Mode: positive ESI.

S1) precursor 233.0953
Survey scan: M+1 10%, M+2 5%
55.018 19 C3H3O+
58.995 19 C2H3S+
72.081 22 C4H10N+
74.006 42 C2H4NS+
87.026 28 C4H7S+
113.042 21 C6H9S+
130.050 83 C5H8NO3+
130.068 54 C6H12NS+
216.069 62 C9H14NO3S+ (NH3 lost)
233.095 100 C9H17N2O3S+ (precursor)
ID: Likely formula C9H16N2O3S ([M+H]+, ion C9H17N2O3S+). Likely class: Carboxylic acids and derivatives. Eluted at 2.3 min. CE 57.

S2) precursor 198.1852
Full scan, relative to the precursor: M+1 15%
55.054 7 C4H7+
57.070 3 C4H9+
67.054 1 C5H7+
69.070 4 C5H9+
79.054 1 C6H7+
81.070 1 C6H9+
83.086 3 C6H11+
95.086 1 C7H11+
97.101 2 C7H13+
198.185 100 C12H24NO+ (precursor)
ID: Level 2: Azacyclotridecan-2-one | C12H23NO | [M+H]+ | O=C1CCCCCCCCCCCN1 Alternative with the same formula: N-Octyl-2-pyrrolidone (CCCCCCCCN1CCCC1=O). Eluted at 1.5 min. CE 57.

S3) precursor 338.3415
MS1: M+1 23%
55.054 32 C4H7+
57.070 28 C4H9+
69.070 38 C5H9+
71.085 14 C5H11+
79.054 14 C6H7+
81.070 14 C6H9+
83.085 23 C6H11+
97.101 18 C7H13+
321.315 23 C22H41O+ (NH3 lost)
338.341 100 C22H44NO+ (precursor)
ID: Composition C22H44NO+; not identified further. Eluted at 2.8 min. CE 57.

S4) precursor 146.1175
57.070 6 C4H9+ (C3H7NO2 lost)
59.930 6
62.929 8
64.927 7
72.081 7 C4H10N+ (C3H6O2 lost)
75.101 5
86.096 100 C5H12N+ (C2H4O2 lost)
87.044 13 C4H7O2+ (C3H9N lost)
123.965 7
128.143 26
ID: Composition C7H16NO2+; not identified further. Eluted at 3.1 min. CE 57.

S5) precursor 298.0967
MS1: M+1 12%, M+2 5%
61.011 9 C2H5S+
75.026 4 C3H7S+
119.035 9 C5H3N4+
136.062 100 C5H6N5+ protonated adenine
137.046 4 C5H5N4O+
163.042 3
298.097 15 C11H16N5O3S+ (precursor)
ID: [M+H]+, C11H15N5O3S, CSCC1OC(n2cnc3c(N)ncnc32)C(O)C1O, 5'-methylthioadenosine [level 2]. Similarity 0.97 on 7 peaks. Eluted at 2.7 min. CE 57.

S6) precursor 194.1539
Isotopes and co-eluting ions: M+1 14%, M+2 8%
55.054 2 C4H7+
67.054 3 C5H7+
70.065 2 C4H8N+
79.055 3 C6H7+
81.070 3 C6H9+
84.081 2 C5H10N+
91.054 2 C7H7+
93.070 2 C7H9+
98.060 3 C5H8NO+ (C7H12 lost)
194.154 100 C12H20NO+ (precursor)
ID: Likely formula C12H19NO ([M+H]+, ion C12H20NO+). Eluted at 2.0 min. CE 57.
Candidates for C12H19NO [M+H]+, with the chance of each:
1-azatricyclo[7.3.1.05,13]tridecan-2-one, O=C1CCC2CCCC3CCCN1C32, p=0.15
4-methyl-9-azatricyclo[7.3.0.03,5]dodecan-8-one, CC1C2CCC(=O)N3CCCC3CC12, p=0.06
C=CCC1CCCC(=O)N2CCCC12, p=0.05
not listed, p=0.74

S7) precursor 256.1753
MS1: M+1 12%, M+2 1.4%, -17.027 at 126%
89.060 53 C4H9O2+ (piece *CCOCCO)
133.086 33 C6H13O3+ (piece *CCOCCOCCO)
177.112 8 C8H17O4+ (piece *CCOCCOCCOCCO)
239.121 4
239.149 100 C10H23O6+ (NH3 lost)
ID: C10H22O6, seen as [M+NH4]+; assigned to pentaethylene glycol, OCCOCCOCCOCCOCCO. Likely class: Organooxygen compounds. Eluted at 1.4 min. CE 57.
Candidates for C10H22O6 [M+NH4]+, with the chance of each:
pentaethylene glycol, OCCOCCOCCOCCOCCO, p=0.90
not listed, p=0.10

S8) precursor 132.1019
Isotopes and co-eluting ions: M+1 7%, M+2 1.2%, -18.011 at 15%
55.054 23 C4H7+ (C2H7NO2 lost)
72.081 100 C4H10N+ (C2H4O2 lost)
86.097 11 C5H12N+ (CH2O2 lost)
ID: Likely formula C6H13NO2 ([M+H]+, ion C6H14NO2+). Eluted at 2.9 min. CE 57.
Candidates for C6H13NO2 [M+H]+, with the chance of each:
Valine methyl ester, COC(=O)C(N)C(C)C, p=0.46
beta-Homovaline, CC(C)C(N)CC(=O)O, p=0.04
not listed, p=0.50

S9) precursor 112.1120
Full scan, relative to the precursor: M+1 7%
55.054 10 C4H7+ (C3H7N lost)
67.054 27 C5H7+ (C2H7N lost)
82.065 4
93.070 4
95.086 90 C7H11+ (NH3 lost)
112.112 100 C7H14N+ (precursor)
ID: Composition C7H14N+; not identified further. Eluted at 1.9 min. CE 57.

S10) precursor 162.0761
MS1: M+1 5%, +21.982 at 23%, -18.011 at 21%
59.890 4
63.073 4
70.065 12 C4H8N+ (C2H4O4 lost)
72.045 19 C3H6NO+ (C3H6O3 lost)
73.008 6
73.028 33 C3H5O2+ (C3H7NO2 lost)
84.044 9 C4H6NO+ (C2H6O3 lost)
88.076 11 C4H10NO+ (C2H2O3 lost)
116.071 100 C5H10NO2+ (CH2O2 lost)
144.066 7 C6H10NO3+ (H2O lost)
ID: Likely formula C6H11NO4 ([M+H]+, ion C6H12NO4+). Eluted at 2.1 min. CE 57.

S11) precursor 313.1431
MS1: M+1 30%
65.039 12 C5H5+
91.054 100 C7H7+
149.023 30 C8H5O3+
ID: Composition C19H21O4+; not identified further. Likely class: Benzene and substituted derivatives. Eluted at 2.0 min. CE 57.

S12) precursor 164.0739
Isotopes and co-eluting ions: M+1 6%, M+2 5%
56.050 100 C3H6N+
61.011 98 C2H5S+
84.044 5 C4H6NO+ (C2H8OS lost)
87.026 14 C4H7S+ (C2H7NO2 lost)
88.039 11 C3H6NO2+ (C3H8S lost)
104.053 100 C4H10NS+ (C2H4O2 lost)
116.071 16 C5H10NO2+ (CH4S lost)
147.047 37 C6H11O2S+ (NH3 lost)
164.074 12 C6H14NO2S+ (precursor)
ID: [M+H]+ of Methionine methyl ester (C6H13NO2S); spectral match. COC(=O)C(N)CCSC. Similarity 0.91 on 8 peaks. Eluted at 2.5 min. CE 57.

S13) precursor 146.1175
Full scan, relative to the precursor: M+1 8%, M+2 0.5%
86.096 100 C5H12N+ (C2H4O2 lost)
ID: Composition C7H16NO2+; not identified further. Likely class: Carboxylic acids and derivatives. Eluted at 2.7 min. CE 57.

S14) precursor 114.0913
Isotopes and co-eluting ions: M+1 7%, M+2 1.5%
55.018 1 C3H3O+ (C3H9N lost)
55.054 4 C4H7+ (C2H5NO lost)
67.054 2 C5H7+ (CH5NO lost)
69.070 10 C5H9+ (CH3NO lost)
72.081 2 C4H10N+ (C2H2O lost)
72.937 2
79.054 12 C6H7+ (H2O + NH3 lost)
96.081 7 C6H10N+ (H2O lost)
97.065 2 C6H9O+ (NH3 lost)
114.091 100 C6H12NO+ (precursor)
ID: Composition C6H12NO+; not identified further. Eluted at 1.3 min. CE 57.

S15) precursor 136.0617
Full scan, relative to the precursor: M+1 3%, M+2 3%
59.987 1
67.029 2 C3H3N2+ (C2H3N3 lost)
91.054 2
92.024 6 C4H2N3+ (CH4N2 lost)
94.040 3 C4H4N3+ (CH2N2 lost)
94.066 1
109.011 3
109.051 1 C4H5N4+ (HCN lost)
119.035 17 C5H3N4+ (NH3 lost)
136.062 100 C5H6N5+ (precursor)
ID: Composition C5H6N5+; not identified further. Likely class: Imidazopyrimidines. Possibly formed in the source. Eluted at 1.9 min. CE 57.

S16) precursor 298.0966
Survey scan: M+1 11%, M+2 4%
61.011 9 C2H5S+
75.026 4 C3H7S+
94.040 3 C4H4N3+
119.035 11 C5H3N4+
136.062 100 C5H6N5+ protonated adenine
137.046 4 C5H5N4O+
298.097 15 C11H16N5O3S+ (precursor)
ID: [M+H]+, C11H15N5O3S, CSCC1OC(n2cnc3c(N)ncnc32)C(O)C1O, 5'-methylthioadenosine [level 2] Regioisomers cannot be ruled out by MS2. Class: Nucleosides, nucleotides, and analogues / 5-deoxyribonucleosides. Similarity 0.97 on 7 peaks. Eluted at 1.9 min. CE 57.

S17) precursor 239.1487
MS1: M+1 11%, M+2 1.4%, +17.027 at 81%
89.060 100 C4H9O2+
133.086 50 C6H13O3+
151.097 4 C6H15O4+ (C4H8O2 lost)
177.112 6 C8H17O4+ (C2H6O2 lost)
195.123 4 C8H19O5+ (C2H4O lost)
239.149 24 C10H23O6+ (precursor)
ID: Composition C10H23O6+; not identified further. Likely class: Organooxygen compounds. Eluted at 1.4 min. CE 57.

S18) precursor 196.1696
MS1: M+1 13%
55.054 5 C4H7+
67.054 5 C5H7+
69.070 2 C5H9+
79.054 2 C6H7+
81.070 4 C6H9+
83.085 1 C6H11+
84.044 4 C4H6NO+
91.054 1 C7H7+
95.085 4 C7H11+
196.170 100 C12H22NO+ (precursor)
ID: Likely formula C12H21NO ([M+H]+, ion C12H22NO+). Eluted at 1.6 min. CE 57.
Candidates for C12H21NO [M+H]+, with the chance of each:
5-[(E)-oct-1-enyl]pyrrolidin-2-one, CCCCCCC=CC1CCC(=O)N1, p=0.17
not listed, p=0.83

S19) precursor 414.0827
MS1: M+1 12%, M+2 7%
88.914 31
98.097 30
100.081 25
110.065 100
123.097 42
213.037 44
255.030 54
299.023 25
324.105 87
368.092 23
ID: Not annotated. Eluted at 2.7 min. CE 57.

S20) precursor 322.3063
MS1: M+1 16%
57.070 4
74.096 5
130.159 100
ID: No confident match or formula. Eluted at 1.8 min. CE 57.

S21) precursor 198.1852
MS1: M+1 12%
55.054 6 C4H7+
57.070 3 C4H9+
69.070 4 C5H9+
79.054 1 C6H7+
81.070 1 C6H9+
83.086 3 C6H11+
97.101 2 C7H13+
100.076 1 C5H10NO+ (C7H14 lost)
146.982 1
198.185 100 C12H24NO+ (precursor)
ID: Composition C12H24NO+; not identified further. Eluted at 2.4 min. CE 57.
Candidates, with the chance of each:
Azacyclotridecan-2-one, O=C1CCCCCCCCCCCN1 as [M+H]+, p=0.45
5-aminododecanoic acid, CCCCCCCC(N)CCCC(=O)O as [M+H-H2O]+, p=0.03
not listed, p=0.52

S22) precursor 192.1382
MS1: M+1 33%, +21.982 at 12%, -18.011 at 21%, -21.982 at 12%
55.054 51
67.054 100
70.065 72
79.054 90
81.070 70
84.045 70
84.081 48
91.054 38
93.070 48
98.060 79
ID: Not annotated. Eluted at 3.2 min. CE 57.

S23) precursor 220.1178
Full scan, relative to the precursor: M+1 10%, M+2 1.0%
67.054 12 C5H7+
70.029 12 C3H4NO+
72.044 10 C3H6NO+
90.055 100 C3H8NO2+
98.024 12 C4H4NO2+
116.034 14 C4H6NO3+ (piece *C(=O)NCCC(=O)O)
124.076 14 C7H10NO+ (C2H8O4 lost)
184.097 22 C9H14NO3+ (2 H2O lost)
202.107 40 C9H16NO4+ (H2O lost)
220.118 86 C9H18NO5+ (precursor)
ID: C9H17NO5, seen as [M+H]+. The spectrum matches pantothenic acid, CC(C)(CO)C(O)C(=O)NCCC(=O)O (MSI level 2). Eluted at 3.3 min. CE 57.

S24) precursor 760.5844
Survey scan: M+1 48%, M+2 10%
56.050 3
60.081 8 C3H10N+
71.073 17
86.096 38 C5H12N+
98.984 24 H4O4P+
125.000 24 C2H6O4P+
184.073 100 C5H15NO4P+
760.584 9 C42H83NO8P+ (precursor)
ID: Lipid: PC 34:1 (C42H82NO8P, [M+H]+). Eluted at 1.4 min. CE 57.

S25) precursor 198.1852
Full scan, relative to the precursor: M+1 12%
55.054 6 C4H7+
57.070 3 C4H9+
67.054 1 C5H7+
69.070 4 C5H9+
79.054 1 C6H7+
81.070 1 C6H9+
83.085 3 C6H11+
86.060 1 C4H8NO+
97.101 1 C7H13+
198.186 100 C12H24NO+ (precursor)
ID: Composition C12H24NO+; not identified further. Eluted at 2.8 min. CE 57.
Candidates, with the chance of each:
Azacyclotridecan-2-one, O=C1CCCCCCCCCCCN1 as [M+H]+, p=0.46
5-aminododecanoic acid, CCCCCCCC(N)CCCC(=O)O as [M+H-H2O]+, p=0.03
not listed, p=0.51

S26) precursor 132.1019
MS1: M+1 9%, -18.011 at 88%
57.070 13 C4H9+ (C2H5NO2 lost)
58.073 33
59.077 12
66.924 10
67.054 10 C5H7+ (CH7NO2 lost)
74.097 17 C4H12N+ (C2H2O2 lost)
75.100 33
86.096 100 C5H12N+ (CH2O2 lost)
90.903 21
ID: Likely formula C6H13NO2 ([M+H]+, ion C6H14NO2+). Likely class: Carboxylic acids and derivatives. Eluted at 1.9 min. CE 57.

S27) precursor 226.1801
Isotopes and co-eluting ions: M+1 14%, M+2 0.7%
55.054 28 C4H7+
67.054 12 C5H7+
69.070 15 C5H9+
79.054 11 C6H7+
81.070 18 C6H9+
83.086 19 C6H11+
95.086 14 C7H11+
163.148 13 C12H19+ (CH5NO2 lost)
180.175 25 C12H22N+ (CH2O2 lost)
226.180 100 C13H24NO2+ (precursor)
ID: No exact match. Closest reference: FA 13:1;O2 ([M+H-H2O]+ 227.1642), shifted by -0.9840 (+HN -O). 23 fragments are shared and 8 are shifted. That gives C13H24NO2+. Probably O replaced by NH (such as acid to amide); the site is not known. Treat the relationship as a lead only. Eluted at 1.3 min. CE 57.

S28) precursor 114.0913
55.018 12 C3H3O+ (C3H9N lost)
55.054 10 C4H7+ (C2H5NO lost)
60.045 5 C2H6NO+ (C4H6 lost)
69.070 9 C5H9+ (CH3NO lost)
72.044 25 C3H6NO+ (C3H6 lost)
72.937 7
79.054 11 C6H7+ (H2O + NH3 lost)
96.081 7 C6H10N+ (H2O lost)
97.101 11
114.091 100 C6H12NO+ (precursor)
ID: Composition C6H12NO+; not identified further. Eluted at 2.7 min. CE 57.
Candidates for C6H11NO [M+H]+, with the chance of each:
Caprolactam, OC1=NCCCCC1, p=0.21
oxepan-2-imine, N=C1CCCCCO1, p=0.05
hex-2-enamide, CCCC=CC(N)=O, p=0.03
not listed, p=0.71

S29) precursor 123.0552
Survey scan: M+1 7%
53.039 4 C4H5+ (C2H2N2O lost)
78.034 4 C5H4N+ (CH3NO lost)
80.049 43 C5H6N+ (HNCO lost)
96.044 13 C5H6NO+ (HCN lost)
106.029 2 C6H4NO+ (NH3 lost)
123.055 100 C6H7N2O+ (precursor)
ID: Neutral formula C6H6N2O ([M+H]+); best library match Nicotinamide, SMILES N=C(O)c1cccnc1. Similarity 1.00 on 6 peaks. Eluted at 1.4 min. CE 57.

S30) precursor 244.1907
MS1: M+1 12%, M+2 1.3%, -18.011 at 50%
55.054 18 C4H7+
67.054 8 C5H7+
69.070 10 C5H9+
81.070 13 C6H9+
83.086 11 C6H11+
95.086 8 C7H11+
97.101 7 C7H13+
107.085 7 C8H11+
180.175 9 C12H22N+ (CH2O2 + H2O lost)
226.180 100 C13H24NO2+ (H2O lost)
ID: Likely formula C13H25NO3 ([M+H]+, ion C13H26NO3+). Likely class: Fatty Acyls. Eluted at 1.3 min. CE 57.
Candidates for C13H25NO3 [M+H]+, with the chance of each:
13-amino-13-oxotridecanoic acid, NC(=O)CCCCCCCCCCCC(=O)O (in silico), p=0.21
not listed, p=0.79

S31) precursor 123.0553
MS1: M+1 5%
53.039 3 C4H5+ (C2H2N2O lost)
78.034 3 C5H4N+ (CH3NO lost)
80.050 45 C5H6N+ (HNCO lost)
96.044 12 C5H6NO+ (HCN lost)
100.081 1
123.055 100 C6H7N2O+ (precursor)
ID: Nicotinamide, C6H6N2O, [M+H]+, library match (level 2). SMILES N=C(O)c1cccnc1 Could also be Isonicotinamide (NC(=O)c1ccncc1). Compound class: Organoheterocyclic compounds > Pyridines and derivatives. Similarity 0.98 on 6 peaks. Eluted at 3.0 min. CE 57.

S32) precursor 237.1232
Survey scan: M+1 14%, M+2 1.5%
91.054 3
103.054 19 C8H7+
120.081 100 C8H10N+
237.123 6 C12H17N2O3+ (precursor)
ID: Likely formula C12H16N2O3 ([M+H]+, ion C12H17N2O3+). Likely class: Carboxylic acids and derivatives. Eluted at 3.5 min. CE 57.

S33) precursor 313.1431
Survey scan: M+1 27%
65.039 12 C5H5+
91.054 100 C7H7+
149.023 23 C8H5O3+
290.052 4
ID: Composition C19H21O4+; not identified further. Likely class: Benzene and substituted derivatives. Eluted at 3.4 min. CE 57.

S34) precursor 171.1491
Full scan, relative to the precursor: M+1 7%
55.054 31 C4H7+
55.935 5
57.070 5 C4H9+
72.044 100 C3H6NO+ (C6H13N lost)
83.085 18 C6H11+ (C3H8N2O lost)
89.071 64 C3H9N2O+ (C6H10 lost)
111.056 6
153.066 7
171.150 98 C9H19N2O+ (precursor)
ID: Likely formula C9H18N2O ([M+H]+, ion C9H19N2O+). Eluted at 2.2 min. CE 57.
Candidates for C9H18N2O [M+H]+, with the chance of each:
3-Cyclohexyl-1,1-dimethylurea, CN(C)C(=O)NC1CCCCC1, p=0.27
not listed, p=0.73

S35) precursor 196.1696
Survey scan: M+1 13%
55.054 6 C4H7+
67.054 5 C5H7+
69.070 2 C5H9+
70.065 2 C4H8N+
79.054 2 C6H7+
81.070 5 C6H9+
84.045 4 C4H6NO+
91.054 1 C7H7+
95.086 4 C7H11+
196.170 100 C12H22NO+ (precursor)
ID: Likely formula C12H21NO ([M+H]+, ion C12H22NO+). Eluted at 1.3 min. CE 57.
Candidates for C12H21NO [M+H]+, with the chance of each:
5-[(E)-oct-1-enyl]pyrrolidin-2-one, CCCCCCC=CC1CCC(=O)N1, p=0.16
not listed, p=0.84

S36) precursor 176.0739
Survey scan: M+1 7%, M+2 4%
55.054 23 C4H7+
58.995 56 C2H3S+
72.081 58
74.006 10 C2H4NS+
86.990 17 C3H3OS+ (C4H11NO lost)
87.026 100 C4H7S+ (C3H7NO2 lost)
105.000 10
130.069 13 C6H12NS+ (CH2O2 lost)
159.047 52 C7H11O2S+ (NH3 lost)
176.074 28 C7H14NO2S+ (precursor)
ID: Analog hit: S-allyl-L-cysteine | C=CCSCC(N)C(=O)O | [M+H]+ | delta +14.0157 | +CH2. (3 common, 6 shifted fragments) That gives C7H13NO2S ([M+H]+). Suggests one more CH2 (methylated form or homolog). Treat the relationship as a lead only. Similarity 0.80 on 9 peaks. Eluted at 2.8 min. CE 57.

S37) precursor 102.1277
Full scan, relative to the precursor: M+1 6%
51.977 1
56.050 1
58.065 14 C3H8N+ (C3H8 lost)
60.081 6 C3H10N+ (C3H6 lost)
72.081 4 C4H10N+ (C2H6 lost)
74.096 16 C4H12N+ (C2H4 lost)
102.128 100 C6H16N+ (precursor)
ID: Composition C6H16N+; not identified further. Eluted at 1.9 min. CE 57.

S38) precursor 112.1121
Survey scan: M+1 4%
55.055 11 C4H7+ (C3H7N lost)
67.054 27 C5H7+ (C2H7N lost)
82.065 4 C5H8N+ (C2H6 lost)
93.070 5
95.086 92 C7H11+ (NH3 lost)
112.112 100 C7H14N+ (precursor)
ID: Composition C7H14N+; not identified further. Eluted at 1.4 min. CE 57.

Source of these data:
Source: Homo sapiens
Instrument: Thermo Q Exactive HF hybrid Orbitrap
Material: A549 cells
Time: 4 days
Treatment: mock infection (DMEM only)
Strain: A549
Sample metadata: genotype: Human
Project: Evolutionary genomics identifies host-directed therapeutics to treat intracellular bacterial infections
